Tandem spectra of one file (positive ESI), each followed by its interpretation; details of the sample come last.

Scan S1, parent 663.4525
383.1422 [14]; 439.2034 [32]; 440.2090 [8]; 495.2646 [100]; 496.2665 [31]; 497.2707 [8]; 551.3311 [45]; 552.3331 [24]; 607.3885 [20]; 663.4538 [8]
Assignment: C42H63O4P, seen as [M+H]+. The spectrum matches Tris(2,4-di-tert-butylphenyl)phosphate, CC(C)(C)c1ccc(OP(=O)(Oc2ccc(C(C)(C)C)cc2C(C)(C)C)Oc2ccc(C(C)(C)C)cc2C(C)(C)C)c(C(C)(C)C)c1 (MSI level 2). Compound class: Organic phosphoric acids and derivatives. Retention 615 s.
Peak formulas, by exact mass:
663.4538 = C42H64O4P+ (precursor)
551.3311 = C34H48O4P+ (C8H16 lost)
495.2646 = C30H40O4P+ (C12H24 lost)
439.2034 = C26H32O4P+
383.1422 = C22H24O4P+

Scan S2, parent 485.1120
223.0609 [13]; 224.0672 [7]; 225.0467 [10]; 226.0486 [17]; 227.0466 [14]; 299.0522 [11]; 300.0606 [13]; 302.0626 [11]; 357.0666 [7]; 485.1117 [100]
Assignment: Composition C23H21F3N2NaO3S+; not identified further. This ion alone may not settle the call. Retention 427 s.
Peak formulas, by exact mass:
485.1117 = C23H21F3N2NaO3S+ (precursor)
223.0609 = C9H13F2O2S+

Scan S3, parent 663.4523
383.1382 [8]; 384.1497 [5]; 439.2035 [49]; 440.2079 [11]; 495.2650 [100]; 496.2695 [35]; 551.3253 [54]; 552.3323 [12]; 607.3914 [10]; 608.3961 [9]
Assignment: Neutral formula C42H63O4P ([M+H]+); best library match Tris(2,4-di-tert-butylphenyl)phosphate, SMILES CC(C)(C)c1ccc(OP(=O)(Oc2ccc(C(C)(C)C)cc2C(C)(C)C)Oc2ccc(C(C)(C)C)cc2C(C)(C)C)c(C(C)(C)C)c1. (Organic acids and derivatives / Organic phosphoric acids and derivatives). Retention 617 s.
Peak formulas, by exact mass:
607.3914 = C38H56O4P+ (C4H8 lost)
495.2650 = C30H40O4P+ (C12H24 lost)
439.2035 = C26H32O4P+

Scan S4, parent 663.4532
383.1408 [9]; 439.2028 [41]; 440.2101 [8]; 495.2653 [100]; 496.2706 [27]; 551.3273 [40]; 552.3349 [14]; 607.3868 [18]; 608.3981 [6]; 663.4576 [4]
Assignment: C42H63O4P, seen as [M+H]+. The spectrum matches Tris(2,4-di-tert-butylphenyl)phosphate, CC(C)(C)c1ccc(OP(=O)(Oc2ccc(C(C)(C)C)cc2C(C)(C)C)Oc2ccc(C(C)(C)C)cc2C(C)(C)C)c(C(C)(C)C)c1 (MSI level 2). Retention 616 s.
Peak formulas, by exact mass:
663.4576 = C42H64O4P+ (precursor)
552.3349 = C34H49O4P+•
551.3273 = C34H48O4P+ (C8H16 lost)
495.2653 = C30H40O4P+ (C12H24 lost)
439.2028 = C26H32O4P+
383.1408 = C22H24O4P+

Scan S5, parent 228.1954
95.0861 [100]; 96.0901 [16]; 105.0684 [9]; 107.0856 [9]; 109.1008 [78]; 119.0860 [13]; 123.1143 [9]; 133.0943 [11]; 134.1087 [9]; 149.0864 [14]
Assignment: Composition C13H26NO2+; not identified further. Retention 278 s.
Peak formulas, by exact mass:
119.0860 = C9H11+ (C4H15NO2 lost)
109.1008 = C8H13+ (C5H13NO2 lost)
107.0856 = C8H11+ (C5H15NO2 lost)
95.0861 = C7H11+ (C6H15NO2 lost)

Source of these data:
Mass spectrometer: Q Exactive
This injection: run type: blank
Dataset: Coral Organelles
